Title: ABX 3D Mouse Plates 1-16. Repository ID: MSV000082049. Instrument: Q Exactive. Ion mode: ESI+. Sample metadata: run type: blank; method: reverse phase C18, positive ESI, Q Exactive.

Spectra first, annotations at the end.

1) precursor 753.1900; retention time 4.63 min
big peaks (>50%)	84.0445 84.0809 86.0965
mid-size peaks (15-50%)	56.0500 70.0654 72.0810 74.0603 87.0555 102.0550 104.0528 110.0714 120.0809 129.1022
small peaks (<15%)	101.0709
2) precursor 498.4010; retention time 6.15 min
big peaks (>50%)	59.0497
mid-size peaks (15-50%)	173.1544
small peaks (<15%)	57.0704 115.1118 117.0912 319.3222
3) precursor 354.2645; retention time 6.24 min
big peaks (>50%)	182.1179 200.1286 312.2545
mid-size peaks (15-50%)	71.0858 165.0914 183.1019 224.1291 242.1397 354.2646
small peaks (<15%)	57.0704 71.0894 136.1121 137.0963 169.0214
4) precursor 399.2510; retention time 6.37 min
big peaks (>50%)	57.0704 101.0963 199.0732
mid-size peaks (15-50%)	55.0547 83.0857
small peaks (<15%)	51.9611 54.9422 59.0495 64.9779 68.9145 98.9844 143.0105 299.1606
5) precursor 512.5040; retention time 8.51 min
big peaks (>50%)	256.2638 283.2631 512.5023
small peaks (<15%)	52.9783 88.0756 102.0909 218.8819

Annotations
1 (753.1900): Best formula C24H41N4O19PS as [M+H]+; not identified further.
Peak assignments: 129.1022 C6H13N2O+; 120.0809 C8H10N+; 110.0714 C5H8N3+; 104.0528 C4H10NS+; 102.0550 C4H8NO2+; 101.0709 C4H9N2O+; 87.0555 C3H7N2O+; 86.0965 C5H12N+; 84.0809 C5H10N+; 84.0445 C4H6NO+; 74.0603 C3H8NO+; 72.0810 C4H10N+; 70.0654 C4H8N+; 56.0500 C3H6N+
2 (498.4010): Likely formula C25H52O8 ([M+NH4]+, ion C25H56NO8+). Likely class: Organooxygen compounds.
Peak assignments: 173.1544 C10H21O2+; 117.0912 C6H13O2+; 115.1118 C7H15O+; 59.0497 C3H7O+; 57.0704 C4H9+
Possible structures for C25H52O8 [M+NH4]+ (probability): CCCCOCC(C)OCC(C)OCC(C)OCC(C)OCC(C)OCC(C)OCC(C)O: 25%; CCCCOC(C)COC(C)COC(C)COC(C)COC(C)COC(C)COC(C)CO: 7%; not listed: 68%
3 (354.2645): The ion is C20H36NO4+.
Peak assignments: 354.2646 C20H36NO4+ precursor; 312.2545 C18H34NO3+; 242.1397 C12H20NO4+; 224.1291 C12H18NO3+; 200.1286 C10H18NO3+; 183.1019 C10H15O3+; 182.1179 C10H16NO2+; 165.0914 C10H13O2+; 137.0963 C9H13O+; 136.1121 C9H14N+; 71.0858 C5H11+; 57.0704 C4H9+
4 (399.2510): The ion is C18H40O7P+. Likely class: Organic phosphoric acids and derivatives.
Peak assignments: 199.0732 C6H16O5P+; 143.0105 C2H8O5P+; 101.0963 C6H13O+; 98.9844 H4O4P+; 83.0857 C6H11+; 59.0495 C3H7O+; 57.0704 C4H9+; 55.0547 C4H7+
5 (512.5040): The ion is C32H66NO3+.
Peak assignments: 512.5023 C32H66NO3+ precursor; 283.2631 C18H35O2+; 256.2638 C16H34NO+; 102.0909 C5H12NO+; 88.0756 C4H10NO+
